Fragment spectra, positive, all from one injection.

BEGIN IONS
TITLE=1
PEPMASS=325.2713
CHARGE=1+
81.0689 206 C6H9+
83.0834 271 C6H11+
95.0852 617 C7H11+
97.1021 250
107.0841 248 C8H11+
109.0827 145
109.0999 319 C8H13+
119.0825 200
121.1001 274 C9H13+
123.1140 227
133.0993 190 C10H13+ (loss of C10H24O3)
135.1156 208 C10H15+ (loss of C10H22O3)
147.1166 401 C11H15+ (loss of C9H22O3)
149.1288 177
151.1083 137
161.1286 214
193.1529 166
233.1524 337
243.2042 174
261.2195 590 C18H29O+ (loss of C2H8O2)
262.2223 134
279.2319 999 C18H31O2+ (loss of C2H6O)
280.2300 264
292.6997 208
301.1993 258
307.2639 203
310.3059 198
325.2742 540 C20H37O3+ precursor
END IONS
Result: Composition C20H37O3+; not identified further. RT = 472 s

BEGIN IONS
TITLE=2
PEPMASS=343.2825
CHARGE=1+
81.0688 249 C6H9+
83.0861 123 C6H11+
93.0683 63 C7H9+
95.0843 212 C7H11+
107.0837 60 C8H11+
109.1001 217 C8H13+
121.0985 125 C9H13+
123.1153 178 C9H15+
133.0983 95 C10H13+
135.1153 177 C10H15+
137.1303 186 C10H17+
145.0990 69 C11H13+ (loss of C9H26O4)
149.1307 103 C11H17+ (loss of C9H22O4)
155.1050 71 C9H15O2+ (loss of C11H24O2)
161.1298 72 C12H17+ (loss of C8H22O4)
165.1234 80
173.1157 121 C9H17O3+ (loss of C11H22O)
185.1516 74 C11H21O2+ (loss of C9H18O2)
201.1460 78 C11H21O3+ (loss of C9H18O)
243.2074 171 C18H27+ (loss of C2H12O4)
261.2184 328 C18H29O+ (loss of C2H10O3)
262.2214 81
279.2298 999 C18H31O2+ (loss of C2H8O2)
280.2335 233
297.2384 219 C18H33O3+ (loss of C2H6O)
307.2611 78 C20H35O2+ (loss of 2 H2O)
325.2715 182 C20H37O3+ (loss of H2O)
343.2820 177 C20H39O4+ precursor
END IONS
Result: Composition C20H39O4+; not identified further. Class: Fatty Acyls. RT = 472 s

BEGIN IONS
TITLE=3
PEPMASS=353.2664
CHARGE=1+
79.0545 56 C6H7+
81.0693 189 C6H9+
93.0684 92 C7H9+
95.0846 195 C7H11+
107.0839 85 C8H11+
109.0997 151 C8H13+
119.0820 72
121.0996 153 C9H13+
123.1148 112 C9H15+
131.0825 61
133.0999 91 C10H13+
135.1149 182 C10H15+
145.1000 105 C11H13+
147.1151 69 C11H15+
149.1311 151 C11H17+
159.1149 136 C12H15+ (loss of C9H22O4)
161.1300 81 C12H17+ (loss of C9H20O4)
163.1456 111 C12H19+ (loss of C9H18O4)
173.1304 115 C13H17+ (loss of C8H20O4)
177.1632 75 C13H21+ (loss of C8H16O4)
187.1474 63 C14H19+ (loss of C7H18O4)
243.2088 173 C18H27+ (loss of C3H10O4)
261.2191 999 C18H29O+ (loss of C3H8O3)
262.2223 167
279.2294 66 C18H31O2+ (loss of C3H6O2)
335.2553 207 C21H35O3+ (loss of H2O)
336.2596 60
353.2659 775 C21H37O4+ precursor
END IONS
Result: Composition C21H37O4+; not identified further. RT = 506 s

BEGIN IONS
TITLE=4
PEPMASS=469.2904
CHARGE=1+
83.0841 24
85.1022 12
95.0835 19
97.1000 29
98.9825 183 H4O4P+
109.0994 12
111.1145 25
123.1128 11
125.1312 20
155.0080 999 C3H8O5P+
156.0112 28
173.0181 350 C3H10O6P+
174.0215 15
221.2217 19
229.0445 697 C6H14O7P+
230.0480 31
239.2311 16
297.2757 102 C19H37O2+ (loss of C3H9O6P)
298.2795 18
395.2536 152 C19H40O6P+ (loss of C3H6O2)
396.2569 28
469.2903 899 C22H46O8P+ precursor
END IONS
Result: [M+H]+ of LPG O-16:1, C22H45O8P. RT = 496 s

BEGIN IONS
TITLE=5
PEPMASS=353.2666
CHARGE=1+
81.0693 92 C6H9+
95.0838 122 C7H11+
107.0830 40 C8H11+
109.0996 88 C8H13+
117.0670 37
119.0838 36
121.0987 91 C9H13+
123.1151 92 C9H15+
131.0844 82 C10H11+
133.0980 63
135.1160 126 C10H15+
137.1318 67 C10H17+
145.1007 67 C11H13+
147.1137 45
149.1298 161 C11H17+
159.1141 105 C12H15+ (loss of C9H22O4)
161.1280 40
163.1465 112 C12H19+ (loss of C9H18O4)
173.1292 78 C13H17+ (loss of C8H20O4)
177.1607 37
243.2081 233 C18H27+ (loss of C3H10O4)
244.2126 37
261.2189 999 C18H29O+ (loss of C3H8O3)
262.2232 144
279.2283 112 C18H31O2+ (loss of C3H6O2)
335.2571 248 C21H35O3+ (loss of H2O)
336.2587 53
353.2656 750 C21H37O4+ precursor
END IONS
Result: Composition C21H37O4+; not identified further. RT = 505 s

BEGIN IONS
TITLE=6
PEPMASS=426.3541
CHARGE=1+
85.0284 121 C4H5O2+
119.0888 14
121.0928 13
129.0678 15 C10H9+
137.0913 21
144.0997 14 C7H14NO2+
147.1133 21
173.1273 26
175.1442 16
177.1607 21 C13H21+
184.0704 22
187.1463 13 C14H19+
191.1397 21 C13H19O+
193.1539 14
201.1612 23 C15H21+
203.1821 15
205.1574 81 C14H21O+
207.1701 13
215.1773 13 C16H23+
219.1749 15
231.1693 21
247.2390 12 C18H31+ (loss of C7H17NO4)
299.2404 19
367.2849 22
389.3284 17
407.3280 87
408.3266 21
426.3560 999 C25H48NO4+ precursor
END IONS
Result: Level 3: CAR 18:1 | C25H47NO4 | [M+H]+. RT = 487 s

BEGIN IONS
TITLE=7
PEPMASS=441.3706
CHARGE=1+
95.0861 162 C7H11+
107.0856 61 C8H11+
109.0999 139 C8H13+
119.0838 88 C9H11+
121.0994 115 C9H13+
133.0992 131 C10H13+
135.1152 183 C10H15+
147.1154 74 C11H15+
149.1288 192
161.1289 94
163.1449 96
173.1309 65 C13H17+
175.1469 91 C13H19+
177.1609 71 C13H21+
193.1549 99
201.1622 74 C15H21+
203.1798 88
204.1779 77
207.1727 101 C14H23O+
221.1931 68
227.1761 85 C17H23+
229.1938 154 C17H25+
233.1857 80 C16H25O+
245.1908 98
247.2045 190 C17H27O+ (loss of C13H22O)
287.2338 69 C20H31O+ (loss of C10H18O)
423.3601 327 C30H47O+ (loss of H2O)
441.3695 999 C30H49O2+ precursor
END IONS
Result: Composition C30H49O2+; not identified further. RT = 492 s.
Chance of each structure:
Soyaspongenol C, CC1(C)C=CC2(C)CCC3(C)C(=CCC4C5(C)CCC(O)C(C)(CO)C5CCC43C)C2C1 as [M+H]+ (0.41)
CC1C(=O)CCC2C1(C)CCC1C2(C)CCC2(C)C3CC(C)(CO)CCC3(CO)CCC12C as [M+H-H2O]+ (0.04)
allobetulone, CC1(C)CCC23CCC4(C)C(CCC5C6(C)CCC(=O)C(C)(C)C6CCC54C)C2C1OC3 as [M+H]+ (0.03)
none of these (0.52)

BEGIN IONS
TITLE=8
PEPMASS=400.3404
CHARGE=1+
85.0278 221 C4H5O2+
95.0864 14
123.1162 11 C9H15+
135.1127 11
144.1011 33 C7H14NO2+
155.1085 14
161.0998 11
169.0275 11
190.1572 11 C13H20N+
199.0684 12
239.2344 14 C16H31O+ (loss of C7H15NO3)
263.1296 15
265.2692 24
285.1804 11
299.1609 23
300.1743 16
319.0833 11
341.2695 31
349.2124 11
353.2850 23
356.9400 10
359.0908 11
381.2798 10
382.3044 14
397.7899 11
398.1695 27
398.7474 11
400.3388 999 C23H46NO4+ precursor
END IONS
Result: [M+H]+ of CAR 16:0, C23H45NO4 (rule-based lipid annotation). RT = 477 s

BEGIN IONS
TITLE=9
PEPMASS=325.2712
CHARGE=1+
81.0690 666 C6H9+
83.0865 136
95.0850 511 C7H11+
97.0627 222
97.1023 134
107.0837 204 C8H11+
109.0999 283 C8H13+
121.0991 249 C9H13+
123.1116 131
133.0994 154 C10H13+ (loss of C10H24O3)
135.1143 263 C10H15+ (loss of C10H22O3)
137.1305 163 C10H17+ (loss of C10H20O3)
145.1010 165 C11H13+ (loss of C9H24O3)
147.1160 327 C11H15+ (loss of C9H22O3)
149.1326 120 C11H17+ (loss of C9H20O3)
151.1477 163 C11H19+ (loss of C9H18O3)
161.1321 190 C12H17+ (loss of C8H20O3)
165.1207 119
179.1416 185 C12H19O+ (loss of C8H18O2)
187.1457 212
219.1691 119
243.2085 434 C18H27+ (loss of C2H10O3)
261.2177 559 C18H29O+ (loss of C2H8O2)
279.2287 999 C18H31O2+ (loss of C2H6O)
280.2301 187
307.2552 124
308.2691 110
325.2701 520 C20H37O3+ precursor
END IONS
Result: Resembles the [M+H]+ spectrum of FA 18:2;O (m/z 297.2424); the precursor differs by +C2H4. 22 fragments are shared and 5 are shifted. That gives C20H36O3 ([M+H]+). The link is tentative. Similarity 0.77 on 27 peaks. RT = 474 s

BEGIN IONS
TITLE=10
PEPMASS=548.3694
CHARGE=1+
97.0630 35 C6H9O+
104.1054 216 C5H14NO+
124.9994 149 C2H6O4P+
131.0710 43
140.0677 61 C7H10NO2+
142.0232 41
176.1100 36
184.0716 695 C5H15NO4P+
185.0735 108
195.1004 38 C11H15O3+
204.1036 39
217.0766 34
226.0788 35
253.1917 31
281.0871 32
373.2166 34
394.2326 31 C18H37NO6P+ (loss of C10H18O)
396.7461 32
460.2499 37
475.2098 70
516.2778 35
526.5090 31
527.9920 37
530.3604 31 C28H53NO6P+ (loss of H2O)
532.3149 38
541.3640 59
546.7654 32
548.3679 999 C28H55NO7P+ precursor
END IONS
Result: Fragments are those of a lysophosphatidylcholine. Mass fits LPC 20:2, C28H54NO7P, as [M+H]+. RT = 484 s

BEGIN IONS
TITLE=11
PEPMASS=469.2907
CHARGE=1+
81.0704 13
83.0845 39
85.0994 20
95.0839 17
97.1009 32
98.9829 200 H4O4P+
111.1161 16
125.1343 20
155.0083 999 C3H8O5P+
156.0121 28
157.0114 15
173.0184 326 C3H10O6P+
221.2218 32
228.9985 11
229.0447 702 C6H14O7P+
230.0482 30
297.2751 87 C19H37O2+ (loss of C3H9O6P)
298.2815 14
395.2534 187 C19H40O6P+ (loss of C3H6O2)
396.2543 24
469.2911 944 C22H46O8P+ precursor
END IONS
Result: [M+H]+ of LPG O-16:1, C22H45O8P. RT = 497 s

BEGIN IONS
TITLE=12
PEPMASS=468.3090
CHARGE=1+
98.9797 57
111.0392 57
125.0500 64
129.1347 66
147.1119 55
187.1090 59 C13H15O+
203.0822 52
226.7690 66
249.1025 55
289.1329 57
296.2887 83
298.2657 57
313.2643 99
327.2499 107 C19H35O4+ (loss of C3H12NO3P)
327.2865 999 C20H39O3+ (loss of C2H8NO4P)
328.2929 222
329.2956 62
360.2884 57
369.2654 55
390.3060 81 C21H45NO3P+ (loss of CH2O4)
407.2549 90 C20H40O6P+ (loss of C2H7NO)
422.2837 61
439.5126 61
450.2931 294 C22H45NO6P+ (loss of H2O)
465.2671 55
465.3587 83
466.2722 57
468.3061 779 C22H47NO7P+ precursor
END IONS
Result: Fragments are those of a lysophosphatidylethanolamine. Mass fits LPE 17:0, C22H46NO7P, as [M+H]+. RT = 470 s

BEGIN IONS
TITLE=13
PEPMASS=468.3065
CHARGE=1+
85.1004 11
98.9833 18
124.0129 11
137.1302 11
155.0100 13
173.0161 19
173.1268 13
198.0522 23
216.0627 38
293.2970 12
296.2929 156 C19H38NO+ (loss of C3H9O6P)
297.2964 18
313.2752 15
327.2209 17
327.2874 999 C20H39O3+ (loss of C2H8NO4P)
328.2906 159
329.2927 33
407.2527 94 C20H40O6P+ (loss of C2H7NO)
408.2593 29
423.2938 18
448.3141 12
450.2946 238 C22H45NO6P+ (loss of H2O)
451.2966 47
465.3167 20
466.3255 149
468.3071 924 C22H47NO7P+ precursor
END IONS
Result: Fragments are those of a lysophosphatidylethanolamine. Mass fits LPE 17:0, C22H46NO7P, as [M+H]+. RT = 475 s

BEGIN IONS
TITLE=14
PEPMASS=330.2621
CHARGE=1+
76.0381 837 C2H6NO2+
79.0550 66 C6H7+
83.0841 79 C6H11+
95.0842 87 C7H11+
97.1012 115 C7H13+
107.0842 54 C8H11+
109.0995 54 C8H13+
111.1167 58 C8H15+
119.0841 105
121.1040 62
123.1132 43
137.0599 59
137.1277 51
233.1561 50
237.2175 158 C16H29O+ (loss of C2H7NO3)
248.1588 47
257.1503 68
266.2438 62 C17H32NO+ (loss of CH2O2 + H2O)
272.1547 41
277.1734 44
280.2967 51
310.3098 92
311.3094 55
312.2508 999 C18H34NO3+ (loss of H2O)
313.2548 222
328.3218 82
328.7437 54
330.2627 896 C18H36NO4+ precursor
END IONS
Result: Formula C18H35NO4, ion [M+H]+. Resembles 3-hydroxyhexadecanoyl glycine (C(CCCCCCC)CCCCCC(O)CC(=O)NCC(=O)O) but not peak for peak; possibly an isomer. Branching and double-bond position are not determined by this spectrum. Belongs to Carboxylic acids and derivatives. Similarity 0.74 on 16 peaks. RT = 470 s

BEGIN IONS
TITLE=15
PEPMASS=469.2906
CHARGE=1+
75.0437 11
83.0836 36
95.0851 18
97.0999 33
98.9831 163 H4O4P+
109.0997 10
111.1143 36
123.1137 12
125.1328 13
153.1631 12
155.0081 999 C3H8O5P+
156.0127 22
173.0186 382 C3H10O6P+
221.2236 37
223.2379 10
229.0443 700 C6H14O7P+
230.0474 51
297.2770 90 C19H37O2+ (loss of C3H9O6P)
298.2805 16
395.2530 150 C19H40O6P+ (loss of C3H6O2)
396.2548 26
469.2898 909 C22H46O8P+ precursor
END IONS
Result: [M+H]+ of LPG O-16:1, C22H45O8P. RT = 495 s

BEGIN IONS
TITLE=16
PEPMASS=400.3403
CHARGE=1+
83.0811 13
85.0273 283 C4H5O2+
85.0990 8
86.0316 22
99.1190 10
105.0437 8
144.1009 17 C7H14NO2+
145.0671 8
148.0768 11
154.9400 13
179.1592 10
199.0702 22
225.0872 17
239.2310 13
252.2656 14 C17H34N+ (loss of C6H12O4)
270.2785 9
271.1399 11
273.0335 9
279.1581 9
289.1311 9
299.1550 70
300.1767 13
330.0811 11
341.2679 84 C20H37O4+ (loss of C3H9N)
342.2793 9
382.2952 10
398.3999 9
400.3400 999 C23H46NO4+ precursor
END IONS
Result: [M+H]+ of CAR 16:0, C23H45NO4 (rule-based lipid annotation). RT = 476 s

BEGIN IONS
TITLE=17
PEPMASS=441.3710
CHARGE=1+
95.0843 155 C7H11+
107.0832 74 C8H11+
111.0787 88 C7H11O+
121.0978 71
133.1002 60 C10H13+
135.1151 97 C10H15+
137.1309 122 C10H17+
149.1297 94 C11H17+
161.1297 136 C12H17+
163.1464 153 C12H19+
173.1302 68 C13H17+
177.1616 147 C13H21+
187.1455 63 C14H19+
189.1619 80 C14H21+
195.1713 312 C13H23O+
201.1619 96 C15H21+
203.1774 93 C15H23+
207.1730 76 C14H23O+
215.1764 128 C16H23+
219.1721 136 C15H23O+
227.1767 130 C17H23+
229.1924 157 C17H25+
245.1889 116 C17H25O+ (loss of C13H24O)
247.2044 67 C17H27O+ (loss of C13H22O)
423.3606 413 C30H47O+ (loss of H2O)
424.3663 109
439.2953 97
441.3719 999 C30H49O2+ precursor
END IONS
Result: Composition C30H49O2+; not identified further. Class: Prenol lipids. RT = 500 s

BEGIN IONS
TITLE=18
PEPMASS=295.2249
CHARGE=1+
83.0885 44
95.0349 47
95.0504 49
95.0846 50 C7H11+
104.1046 130
125.0954 64 C8H13O+ (loss of C10H18O2)
135.0728 60
148.1184 44
151.1087 194 C10H15O+ (loss of C8H16O2)
152.1127 47
161.1282 44
165.1664 50
171.1095 49
174.9879 49
215.1768 74 C16H23+ (loss of C2H8O3)
217.1925 55 C16H25+ (loss of C2H6O3)
239.2365 52 C16H31O+ (loss of C2O2)
249.2120 70
259.1759 72
270.9833 44
273.2088 52
275.1289 45
275.1508 47
277.2127 999 C18H29O2+ (loss of H2O)
278.1766 44
278.2168 268
279.2151 49
295.2276 191
END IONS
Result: Composition C18H31O3+; not identified further. RT = 482 s

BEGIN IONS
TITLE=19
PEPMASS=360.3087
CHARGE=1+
81.0696 186 C6H9+
95.0847 164 C7H11+
109.0991 102 C8H13+
121.1006 133 C9H13+
123.1155 181 C9H15+
131.0841 68 C10H11+
133.0968 63
135.1139 133
137.1304 79 C10H17+
139.1097 93 C9H15O+
147.1138 91
155.1065 72 C9H15O2+
161.1311 60 C12H17+ (loss of C8H25NO4)
165.1247 91 C11H17O+ (loss of C9H25NO3)
173.1201 84
179.1416 73 C12H19O+ (loss of C8H23NO3)
185.1502 63 C11H21O2+ (loss of C9H21NO2)
201.1477 131 C11H21O3+ (loss of C9H21NO)
243.2095 111 C18H27+ (loss of C2H15NO4)
261.2189 354 C18H29O+ (loss of C2H13NO3)
262.2247 90
279.2302 999 C18H31O2+ (loss of C2H11NO2)
280.2321 160
297.2404 248 C18H33O3+ (loss of C2H9NO)
307.2639 129
325.2709 466 C20H37O3+ (loss of H2O + NH3)
326.2737 127
343.2791 187 C20H39O4+ (loss of NH3)
END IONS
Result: Ion C20H42NO4+, likely [M+NH4]+ of C20H38O4; structure open. Class: Fatty Acyls. RT = 473 s

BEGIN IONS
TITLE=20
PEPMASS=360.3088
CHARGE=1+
81.0686 291 C6H9+
93.0699 83 C7H9+
95.0848 308 C7H11+
109.1002 343 C8H13+
121.1008 120 C9H13+
123.1160 109 C9H15+
133.0985 77 C10H13+
135.1142 125 C10H15+
137.1316 109 C10H17+
145.1020 88
147.1146 124 C11H15+
155.1038 132 C9H15O2+
159.1143 82 C12H15+
161.1299 101 C12H17+ (loss of C8H25NO4)
173.1161 116 C9H17O3+ (loss of C11H25NO)
179.1407 77 C12H19O+ (loss of C8H23NO3)
201.1460 132 C11H21O3+ (loss of C9H21NO)
223.1697 104
243.2097 185 C18H27+ (loss of C2H15NO4)
261.2184 304 C18H29O+ (loss of C2H13NO3)
279.2287 999 C18H31O2+ (loss of C2H11NO2)
280.2305 179
297.2401 428 C18H33O3+ (loss of C2H9NO)
307.2600 186 C20H35O2+ (loss of 2 H2O + NH3)
325.2717 556 C20H37O3+ (loss of H2O + NH3)
326.2751 183
343.2802 116 C20H39O4+ (loss of NH3)
344.2879 98
END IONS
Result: Ion C20H42NO4+, likely [M+NH4]+ of C20H38O4; structure open. Class: Fatty Acyls. RT = 472 s

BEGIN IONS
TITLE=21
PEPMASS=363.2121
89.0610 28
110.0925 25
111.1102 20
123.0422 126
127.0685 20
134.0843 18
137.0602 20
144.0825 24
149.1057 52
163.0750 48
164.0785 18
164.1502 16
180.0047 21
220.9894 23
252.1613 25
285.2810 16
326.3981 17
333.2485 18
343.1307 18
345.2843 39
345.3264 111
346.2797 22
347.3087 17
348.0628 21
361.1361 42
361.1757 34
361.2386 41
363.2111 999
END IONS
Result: Not annotated. RT = 493 s

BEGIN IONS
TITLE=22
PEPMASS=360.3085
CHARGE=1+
81.0700 98 C6H9+
95.0844 129 C7H11+
97.0986 86
107.0835 73 C8H11+
109.1014 195 C8H13+
111.0791 90 C7H11O+
111.1183 71
119.0863 81
123.1146 104 C9H15+
137.1326 66 C10H17+
139.1071 70
147.1113 103
151.1136 77
155.0971 66
161.1313 76 C12H17+ (loss of C8H25NO4)
163.1544 67
165.1256 152 C11H17O+ (loss of C9H25NO3)
185.1500 89 C11H21O2+ (loss of C9H21NO2)
201.1452 182 C11H21O3+ (loss of C9H21NO)
261.2171 356 C18H29O+ (loss of C2H13NO3)
279.2281 999 C18H31O2+ (loss of C2H11NO2)
280.2338 162
297.2399 312 C18H33O3+ (loss of C2H9NO)
307.2594 159 C20H35O2+ (loss of 2 H2O + NH3)
323.2552 66
325.2678 319 C20H37O3+ (loss of H2O + NH3)
326.2749 129
343.2824 124 C20H39O4+ (loss of NH3)
END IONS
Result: Ion C20H42NO4+, likely [M+NH4]+ of C20H38O4; structure open. Class: Fatty Acyls. RT = 476 s

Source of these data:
Species: Mus musculus
MS platform: maXis
Preparation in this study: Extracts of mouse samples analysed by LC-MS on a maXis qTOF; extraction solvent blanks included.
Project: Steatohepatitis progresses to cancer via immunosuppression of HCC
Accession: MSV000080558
